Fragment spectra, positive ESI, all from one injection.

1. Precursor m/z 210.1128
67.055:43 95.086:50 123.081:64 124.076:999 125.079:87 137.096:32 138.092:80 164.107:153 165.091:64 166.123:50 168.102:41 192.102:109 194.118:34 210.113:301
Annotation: Likely formula C11H15NO3 ([M+H]+, ion C11H16NO3+). Estimated probability 0.82. RT 2.8 min.
Peaks: 210.113 C11H16NO3+ precursor; 192.102 C11H14NO2+; 168.102 C9H14NO2+; 166.123 C10H16NO+; 165.091 C10H13O2+; 164.107 C10H14NO+; 138.092 C8H12NO+; 124.076 C7H10NO+; 123.081 C8H11O+; 95.086 C7H11+; 67.055 C5H7+

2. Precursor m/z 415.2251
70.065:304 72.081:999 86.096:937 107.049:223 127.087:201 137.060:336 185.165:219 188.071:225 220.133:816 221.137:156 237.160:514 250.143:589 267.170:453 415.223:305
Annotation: Likely formula C23H30N2O5 ([M+H]+, ion C23H31N2O5+). Estimated probability 0.93. RT 2.8 min.
Peaks: 415.223 C23H31N2O5+ precursor; 267.170 C14H23N2O3+; 250.143 C14H20NO3+; 237.160 C13H21N2O2+; 220.133 C13H18NO2+; 188.071 C11H10NO2+; 185.165 C10H21N2O+; 137.060 C8H9O2+; 127.087 C6H11N2O+; 107.049 C7H7O+; 86.096 C5H12N+; 72.081 C4H10N+; 70.065 C4H8N+
Structure candidates for C23H30N2O5 [M+H]+, most likely first: COc1cc(CCC(=O)NCCCCNC(=O)CCc2ccc(O)cc2)ccc1O (in silico) (0.21); other (0.79)

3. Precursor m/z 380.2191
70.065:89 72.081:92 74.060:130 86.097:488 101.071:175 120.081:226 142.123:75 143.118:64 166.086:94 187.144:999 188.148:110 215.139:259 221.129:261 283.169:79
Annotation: Likely formula C19H29N3O5 ([M+H]+, ion C19H30N3O5+). Likely class: Polypeptides. Estimated probability 0.97. RT 2.5 min.
Peaks: 221.129 C12H17N2O2+; 215.139 C10H19N2O3+; 187.144 C9H19N2O2+; 166.086 C9H12NO2+; 143.118 C7H15N2O+; 142.123 C8H16NO+; 120.081 C8H10N+; 101.071 C4H9N2O+; 86.097 C5H12N+; 74.060 C3H8NO+; 72.081 C4H10N+; 70.065 C4H8N+
Structure candidates for C19H29N3O5 [M+H]+, most likely first: Thr-Ile-Phe, CCC(C)C(NC(=O)C(N)C(C)O)C(=O)NC(Cc1ccccc1)C(=O)O (0.44); Thr-Leu-Phe, CC(C)CC(NC(=O)C(N)C(C)O)C(=O)NC(Cc1ccccc1)C(=O)O (0.07); other (0.49)

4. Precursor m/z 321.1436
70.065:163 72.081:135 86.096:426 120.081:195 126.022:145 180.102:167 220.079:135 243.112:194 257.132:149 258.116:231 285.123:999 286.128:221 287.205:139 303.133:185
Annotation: The ion is C16H21N2O5+. Estimated probability 0.92. RT 2.8 min.
Peaks: 303.133 C16H19N2O4+; 285.123 C16H17N2O3+; 243.112 C14H15N2O2+; 180.102 C10H14NO2+; 120.081 C8H10N+; 86.096 C5H12N+; 72.081 C4H10N+; 70.065 C4H8N+

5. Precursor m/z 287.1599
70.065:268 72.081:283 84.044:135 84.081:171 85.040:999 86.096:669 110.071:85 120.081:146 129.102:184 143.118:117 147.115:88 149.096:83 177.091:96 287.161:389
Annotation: The ion is C13H23N2O5+. Likely class: Carboxylic acids and derivatives. Estimated probability 0.99. RT 2.1 min.
Peaks: 287.161 C13H23N2O5+ precursor; 177.091 C11H13O2+; 149.096 C10H13O+; 143.118 C7H15N2O+; 129.102 C6H13N2O+; 120.081 C8H10N+; 86.096 C5H12N+; 85.040 C3H5N2O+; 84.081 C5H10N+; 84.044 C4H6NO+; 72.081 C4H10N+; 70.065 C4H8N+

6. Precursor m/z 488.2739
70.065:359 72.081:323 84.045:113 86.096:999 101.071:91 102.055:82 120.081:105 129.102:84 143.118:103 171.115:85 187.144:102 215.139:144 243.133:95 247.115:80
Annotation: Likely formula C21H37N5O8 ([M+H]+, ion C21H38N5O8+). Estimated probability 0.95. RT 2.0 min.
Peaks: 243.133 C11H19N2O4+; 215.139 C10H19N2O3+; 187.144 C9H19N2O2+; 143.118 C7H15N2O+; 129.102 C6H13N2O+; 120.081 C8H10N+; 102.055 C4H8NO2+; 101.071 C4H9N2O+; 86.096 C5H12N+; 84.045 C4H6NO+; 72.081 C4H10N+; 70.065 C4H8N+

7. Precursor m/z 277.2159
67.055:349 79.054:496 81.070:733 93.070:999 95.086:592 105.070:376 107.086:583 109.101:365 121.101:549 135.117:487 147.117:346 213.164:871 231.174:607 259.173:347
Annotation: Level 3: C18H30O3 | [M+H-H2O]+ | FA 18:3;O or isomer. The places of the oxygens and of any double bond are not determined. RT 3.6 min.
Peaks: 231.174 C16H23O+; 147.117 C11H15+; 135.117 C10H15+; 121.101 C9H13+; 109.101 C8H13+; 107.086 C8H11+; 105.070 C8H9+; 95.086 C7H11+; 93.070 C7H9+; 81.070 C6H9+; 79.054 C6H7+; 67.055 C5H7+

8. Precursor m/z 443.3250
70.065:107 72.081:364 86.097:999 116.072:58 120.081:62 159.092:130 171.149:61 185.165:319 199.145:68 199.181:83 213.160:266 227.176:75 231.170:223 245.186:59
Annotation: Likely formula C22H42N4O5 ([M+H]+, ion C22H43N4O5+). Likely class: Polypeptides. Estimated probability 0.99. RT 2.7 min.
Peaks: 245.186 C12H25N2O3+; 231.170 C11H23N2O3+; 227.176 C12H23N2O2+; 213.160 C11H21N2O2+; 199.181 C11H23N2O+; 199.145 C10H19N2O2+; 185.165 C10H21N2O+; 171.149 C9H19N2O+; 159.092 C10H11N2+; 120.081 C8H10N+; 86.097 C5H12N+; 72.081 C4H10N+; 70.065 C4H8N+

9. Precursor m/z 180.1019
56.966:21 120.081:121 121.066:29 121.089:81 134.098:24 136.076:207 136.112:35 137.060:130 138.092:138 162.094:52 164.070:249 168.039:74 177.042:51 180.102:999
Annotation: The ion is C10H14NO2+. Possibly formed in the source. Estimated probability 0.99. RT 2.8 min.
Peaks: 180.102 C10H14NO2+ precursor; 164.070 C9H10NO2+; 138.092 C8H12NO+; 137.060 C8H9O2+; 136.112 C9H14N+; 136.076 C8H10NO+; 121.089 C8H11N+•; 120.081 C8H10N+

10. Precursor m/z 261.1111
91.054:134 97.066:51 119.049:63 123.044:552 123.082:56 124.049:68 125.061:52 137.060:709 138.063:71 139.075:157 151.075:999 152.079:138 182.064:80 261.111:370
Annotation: Likely formula C15H16O4 ([M+H]+, ion C15H17O4+). Likely class: Stilbenes. Estimated probability 0.99. RT 3.5 min.
Peaks: 261.111 C15H17O4+ precursor; 151.075 C9H11O2+; 139.075 C8H11O2+; 137.060 C8H9O2+; 123.044 C7H7O2+; 119.049 C8H7O+; 97.066 C6H9O+; 91.054 C7H7+
Structure candidates for C15H16O4 [M+H]+, most likely first: 4-[2-(3-hydroxy-5-methoxyphenyl)ethyl]benzene-1,2-diol, COc1cc(O)cc(CCc2ccc(O)c(O)c2)c1 (0.17); other (0.83)

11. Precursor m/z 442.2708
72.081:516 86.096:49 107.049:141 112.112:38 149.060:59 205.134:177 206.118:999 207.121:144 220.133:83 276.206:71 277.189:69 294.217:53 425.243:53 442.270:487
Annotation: Likely formula C25H35N3O4 ([M+H]+, ion C25H36N3O4+). Likely class: Phenols. Estimated probability 0.96. RT 2.4 min.
Peaks: 442.270 C25H36N3O4+ precursor; 425.243 C25H33N2O4+; 294.217 C16H28N3O2+; 276.206 C16H26N3O+; 220.133 C13H18NO2+; 206.118 C12H16NO2+; 205.134 C12H17N2O+; 149.060 C9H9O2+; 107.049 C7H7O+; 86.096 C5H12N+; 72.081 C4H10N+
Structure candidates for C25H35N3O4 [M+H]+, most likely first: NCCCCN(CCCNC(=O)CCc1ccc(O)cc1)C(=O)CCc1ccc(O)cc1 (in silico) (0.17); O=C(CCc1ccc(O)cc1)NCCCCNCCCNC(=O)CCc1ccc(O)cc1 (in silico) (0.03); other (0.80)

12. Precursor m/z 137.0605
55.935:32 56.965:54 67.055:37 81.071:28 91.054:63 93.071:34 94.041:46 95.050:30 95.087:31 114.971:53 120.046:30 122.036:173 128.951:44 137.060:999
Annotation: The ion is C8H9O2+. Estimated probability 0.98. RT 2.2 min.
Peaks: 137.060 C8H9O2+ precursor; 122.036 C7H6O2+•; 95.050 C6H7O+; 94.041 C6H6O+•; 93.071 C7H9+; 91.054 C7H7+; 81.071 C6H9+; 67.055 C5H7+

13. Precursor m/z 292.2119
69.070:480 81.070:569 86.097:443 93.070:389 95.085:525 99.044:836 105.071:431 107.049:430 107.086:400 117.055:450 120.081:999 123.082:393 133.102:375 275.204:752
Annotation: The ion is C14H30NO5+. Another ion of the same compound would help confirm this. Estimated probability 0.92. RT 3.0 min.
Peaks: 133.102 C10H13+; 120.081 C8H10N+; 117.055 C5H9O3+; 107.086 C8H11+; 107.049 C7H7O+; 105.071 C8H9+; 99.044 C5H7O2+; 95.085 C7H11+; 93.070 C7H9+; 86.097 C5H12N+; 81.070 C6H9+; 69.070 C5H9+

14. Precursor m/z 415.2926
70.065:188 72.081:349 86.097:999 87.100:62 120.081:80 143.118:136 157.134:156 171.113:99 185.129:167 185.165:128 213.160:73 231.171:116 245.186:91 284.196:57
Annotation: Likely formula C20H38N4O5 ([M+H]+, ion C20H39N4O5+). Likely class: Polypeptides. Estimated probability 0.94. RT 2.6 min.
Peaks: 284.196 C14H26N3O3+; 245.186 C12H25N2O3+; 231.171 C11H23N2O3+; 213.160 C11H21N2O2+; 185.165 C10H21N2O+; 185.129 C9H17N2O2+; 171.113 C8H15N2O2+; 157.134 C8H17N2O+; 143.118 C7H15N2O+; 120.081 C8H10N+; 86.097 C5H12N+; 72.081 C4H10N+; 70.065 C4H8N+
Structure candidates for C20H38N4O5 [M+H]+, most likely first: CCC(C)C(NC(=O)C(NC(=O)C(NC(=O)C(C)N)C(C)CC)C(C)C)C(=O)O (in silico) (0.07); CCC(C)C(NC(=O)C(C)N)C(=O)NC(C(=O)NC(CC(C)C)C(=O)O)C(C)C (in silico) (0.03); other (0.90)

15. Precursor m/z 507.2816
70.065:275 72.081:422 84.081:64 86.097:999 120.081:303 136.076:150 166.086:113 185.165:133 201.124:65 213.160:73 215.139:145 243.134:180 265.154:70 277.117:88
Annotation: Likely formula C25H38N4O7 ([M+H]+, ion C25H39N4O7+). Estimated probability 0.97. RT 2.7 min.
Peaks: 277.117 C14H17N2O4+; 265.154 C14H21N2O3+; 243.134 C11H19N2O4+; 215.139 C10H19N2O3+; 213.160 C11H21N2O2+; 201.124 C9H17N2O3+; 185.165 C10H21N2O+; 166.086 C9H12NO2+; 136.076 C8H10NO+; 120.081 C8H10N+; 86.097 C5H12N+; 84.081 C5H10N+; 72.081 C4H10N+; 70.065 C4H8N+

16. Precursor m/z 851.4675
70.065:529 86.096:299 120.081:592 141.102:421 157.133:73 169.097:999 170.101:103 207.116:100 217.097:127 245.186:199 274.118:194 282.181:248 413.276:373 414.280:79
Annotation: The ion is C43H63N8O10+. Estimated probability 0.90. RT 3.5 min.
Peaks: 282.181 C14H24N3O3+; 274.118 C14H16N3O3+; 245.186 C12H25N2O3+; 217.097 C12H13N2O2+; 207.116 C16H15+; 169.097 C8H13N2O2+; 157.133 C8H17N2O+; 141.102 C7H13N2O+; 120.081 C8H10N+; 86.096 C5H12N+; 70.065 C4H8N+

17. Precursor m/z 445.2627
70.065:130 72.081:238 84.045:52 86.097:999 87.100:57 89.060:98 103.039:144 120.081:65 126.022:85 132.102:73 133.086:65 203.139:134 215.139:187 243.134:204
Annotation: Likely formula C20H36N4O7 ([M+H]+, ion C20H37N4O7+). Estimated probability 0.91. RT 2.2 min.
Peaks: 243.134 C11H19N2O4+; 215.139 C10H19N2O3+; 203.139 C9H19N2O3+; 133.086 C6H13O3+; 132.102 C6H14NO2+; 120.081 C8H10N+; 103.039 C4H7O3+; 89.060 C4H9O2+; 86.097 C5H12N+; 84.045 C4H6NO+; 72.081 C4H10N+; 70.065 C4H8N+
Structure candidates for C20H36N4O7 [M+H]+, most likely first: CCC(C)C(NC(=O)C(C)NC(=O)C(CCC(=O)O)NC(=O)C(N)CC(C)C)C(=O)O (in silico) (0.10); other (0.90)

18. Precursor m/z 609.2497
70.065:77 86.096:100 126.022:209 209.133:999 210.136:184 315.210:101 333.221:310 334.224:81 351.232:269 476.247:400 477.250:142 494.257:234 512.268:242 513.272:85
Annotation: Likely formula C26H41NO10S2 ([M+NH4]+, ion C26H45N2O10S2+). Likely class: Steroids and steroid derivatives. Estimated probability 0.94. RT 2.9 min.
Peaks: 512.268 C26H42NO7S+; 476.247 C22H38NO10+; 126.022 C2H8NO3S+; 86.096 C5H12N+; 70.065 C4H8N+

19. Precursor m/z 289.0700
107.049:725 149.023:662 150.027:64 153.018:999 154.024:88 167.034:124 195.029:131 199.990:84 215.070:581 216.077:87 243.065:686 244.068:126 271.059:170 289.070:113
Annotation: [M+H]+, C15H12O6, O=C1c2c(O)cc(O)cc2OC(c2ccc(O)cc2)C1O, Dihydrokaempferol [level 2]. RT 3.0 min.
Peaks: 289.070 C15H13O6+ precursor; 271.059 C15H11O5+; 243.065 C14H11O4+; 215.070 C13H11O3+; 195.029 C9H7O5+ from *C1Oc2cc(O)cc(O)c2C(=O)C1O; 167.034 C8H7O4+; 153.018 C7H5O4+; 149.023 C8H5O3+; 107.049 C7H7O+

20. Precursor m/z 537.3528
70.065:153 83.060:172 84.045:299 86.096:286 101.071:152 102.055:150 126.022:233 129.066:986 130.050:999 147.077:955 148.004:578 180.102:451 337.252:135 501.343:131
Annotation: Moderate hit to Gln-CA, CC(CCC(=O)NC(CCC(N)=O)C(=O)O)C1CCC2C3C(O)CC4CC(O)CCC4(C)C3CC(O)C12C; C29H48N2O7 as [M+H]+. The formula is firmer than the structure. RT 3.4 min.
Peaks: 147.077 C5H11N2O3+; 130.050 C5H8NO3+; 129.066 C5H9N2O2+; 102.055 C4H8NO2+; 101.071 C4H9N2O+; 84.045 C4H6NO+; 83.060 C4H7N2+

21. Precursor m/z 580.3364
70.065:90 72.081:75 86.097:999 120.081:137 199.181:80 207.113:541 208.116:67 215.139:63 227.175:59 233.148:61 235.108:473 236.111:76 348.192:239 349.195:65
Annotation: Likely formula C28H45N5O8 ([M+H]+, ion C28H46N5O8+). Estimated probability 0.95. RT 2.8 min.
Peaks: 348.192 C18H26N3O4+; 235.108 C12H15N2O3+; 227.175 C12H23N2O2+; 215.139 C10H19N2O3+; 207.113 C11H15N2O2+; 199.181 C11H23N2O+; 120.081 C8H10N+; 86.097 C5H12N+; 72.081 C4H10N+; 70.065 C4H8N+

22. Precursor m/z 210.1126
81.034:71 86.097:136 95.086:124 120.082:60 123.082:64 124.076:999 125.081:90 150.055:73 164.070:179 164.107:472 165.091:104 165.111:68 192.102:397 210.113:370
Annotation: The ion is C11H16NO3+. Estimated probability 1.00. RT 2.3 min.
Peaks: 210.113 C11H16NO3+ precursor; 192.102 C11H14NO2+; 165.091 C10H13O2+; 164.107 C10H14NO+; 164.070 C9H10NO2+; 150.055 C8H8NO2+; 124.076 C7H10NO+; 95.086 C7H11+; 86.097 C5H12N+; 81.034 C5H5O+

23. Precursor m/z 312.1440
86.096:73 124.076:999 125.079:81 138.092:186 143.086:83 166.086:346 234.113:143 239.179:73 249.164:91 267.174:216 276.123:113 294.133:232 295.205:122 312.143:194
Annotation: The ion is C15H22NO6+. Estimated probability 1.00. RT 2.7 min.
Peaks: 312.143 C15H22NO6+ precursor; 294.133 C15H20NO5+; 276.123 C15H18NO4+; 234.113 C13H16NO3+; 166.086 C9H12NO2+; 143.086 C11H11+; 138.092 C8H12NO+; 124.076 C7H10NO+; 86.096 C5H12N+
Structure candidates for C15H21NO6 [M+H]+, most likely first: Domoic acid, CC(=CC=CC(C)C(=O)O)C1CNC(C(=O)O)C1CC(=O)O (0.14); other (0.86)

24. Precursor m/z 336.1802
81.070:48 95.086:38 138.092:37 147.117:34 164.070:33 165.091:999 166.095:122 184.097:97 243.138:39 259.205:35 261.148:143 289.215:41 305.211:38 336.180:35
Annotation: The ion is C18H26NO5+. Estimated probability 1.00. RT 3.5 min.
Peaks: 336.180 C18H26NO5+ precursor; 261.148 C16H21O3+; 184.097 C9H14NO3+; 165.091 C10H13O2+; 81.070 C6H9+

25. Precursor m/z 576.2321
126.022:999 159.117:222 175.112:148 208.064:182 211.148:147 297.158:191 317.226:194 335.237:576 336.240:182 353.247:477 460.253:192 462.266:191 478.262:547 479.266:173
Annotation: The ion is C26H42NO9S2+. Likely class: Steroids and steroid derivatives. Estimated probability 0.99. RT 3.6 min.
Peaks: 478.262 C26H40NO5S+; 353.247 C24H33O2+; 335.237 C24H31O+; 317.226 C24H29+; 211.148 C16H19+; 208.064 C7H14NO4S+; 175.112 C12H15O+; 159.117 C12H15+; 126.022 C2H8NO3S+

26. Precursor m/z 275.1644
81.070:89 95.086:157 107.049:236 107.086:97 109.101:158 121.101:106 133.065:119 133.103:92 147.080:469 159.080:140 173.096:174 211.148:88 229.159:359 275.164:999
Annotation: The ion is C17H23O3+. Likely class: Prenol lipids. Estimated probability 1.00. RT 3.2 min.
Peaks: 275.164 C17H23O3+ precursor; 229.159 C16H21O+; 211.148 C16H19+; 173.096 C12H13O+; 159.080 C11H11O+; 147.080 C10H11O+; 133.065 C9H9O+; 121.101 C9H13+; 109.101 C8H13+; 107.086 C8H11+; 107.049 C7H7O+; 95.086 C7H11+; 81.070 C6H9+

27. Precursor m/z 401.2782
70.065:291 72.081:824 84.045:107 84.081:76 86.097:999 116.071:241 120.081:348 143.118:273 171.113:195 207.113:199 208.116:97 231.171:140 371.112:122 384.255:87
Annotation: Likely formula C19H36N4O5 ([M+H]+, ion C19H37N4O5+). Estimated probability 0.95. RT 2.7 min.
Peaks: 231.171 C11H23N2O3+; 207.113 C11H15N2O2+; 171.113 C8H15N2O2+; 143.118 C7H15N2O+; 120.081 C8H10N+; 116.071 C5H10NO2+; 86.097 C5H12N+; 84.081 C5H10N+; 84.045 C4H6NO+; 72.081 C4H10N+; 70.065 C4H8N+

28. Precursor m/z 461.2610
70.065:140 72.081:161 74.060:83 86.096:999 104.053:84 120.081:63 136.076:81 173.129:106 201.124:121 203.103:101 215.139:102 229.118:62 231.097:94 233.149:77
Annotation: Likely formula C20H36N4O8 ([M+H]+, ion C20H37N4O8+). Estimated probability 0.94. RT 2.1 min.
Peaks: 233.149 C10H21N2O4+; 231.097 C9H15N2O5+; 229.118 C10H17N2O4+; 215.139 C10H19N2O3+; 203.103 C8H15N2O4+; 201.124 C9H17N2O3+; 173.129 C8H17N2O2+; 136.076 C8H10NO+; 120.081 C8H10N+; 86.096 C5H12N+; 74.060 C3H8NO+; 72.081 C4H10N+; 70.065 C4H8N+

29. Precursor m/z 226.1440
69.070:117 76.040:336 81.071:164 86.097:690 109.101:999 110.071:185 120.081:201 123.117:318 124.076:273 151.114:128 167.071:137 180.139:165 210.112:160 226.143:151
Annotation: The ion is C12H20NO3+. Likely class: Carboxylic acids and derivatives. Estimated probability 1.00. RT 2.4 min.
Peaks: 226.143 C12H20NO3+ precursor; 210.112 C11H16NO3+; 180.139 C11H18NO+; 167.071 C9H11O3+; 124.076 C7H10NO+; 123.117 C9H15+; 120.081 C8H10N+; 109.101 C8H13+; 86.097 C5H12N+; 81.071 C6H9+; 76.040 C2H6NO2+; 69.070 C5H9+

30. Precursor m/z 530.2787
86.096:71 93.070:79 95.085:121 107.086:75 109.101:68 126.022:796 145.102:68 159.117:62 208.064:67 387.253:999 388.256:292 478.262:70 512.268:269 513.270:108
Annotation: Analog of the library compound (CC(CCC(=O)NCCS(=O)(=O)O)C1CCC2C3C=CC4CC(=O)CCC4(C)C3CC(O)C12C); mass difference +34.0055, +H2O2. Likely C26H43NO8S, observed as [M+H]+. Treat the relationship as a lead only. RT 3.4 min.
Peaks: 512.268 C26H42NO7S+; 387.253 C24H35O4+; 208.064 C7H14NO4S+; 159.117 C12H15+; 145.102 C11H13+; 126.022 C2H8NO3S+; 109.101 C8H13+; 107.086 C8H11+; 95.085 C7H11+; 93.070 C7H9+; 86.096 C5H12N+

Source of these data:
Organism: Mus musculus
Acquired on: Q-Exactive
Preparation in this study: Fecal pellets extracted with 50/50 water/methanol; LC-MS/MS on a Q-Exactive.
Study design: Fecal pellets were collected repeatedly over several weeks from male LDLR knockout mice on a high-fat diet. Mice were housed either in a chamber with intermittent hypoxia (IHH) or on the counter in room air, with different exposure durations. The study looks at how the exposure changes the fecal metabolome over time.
Time: collection 4
Medium: high-fat diet
Genotype: LDLR knockout
Setting: In chamber
Material: feces
Latitude and longitude as deposited: 32.84 N, 117.26 W
Cage: 6
Dose: 6 weeks
Extract: 50/50 water/methanol
Treatment: intermittent hypoxia (IHH)
Data set: Mouse Fecal Metabolites
Accession: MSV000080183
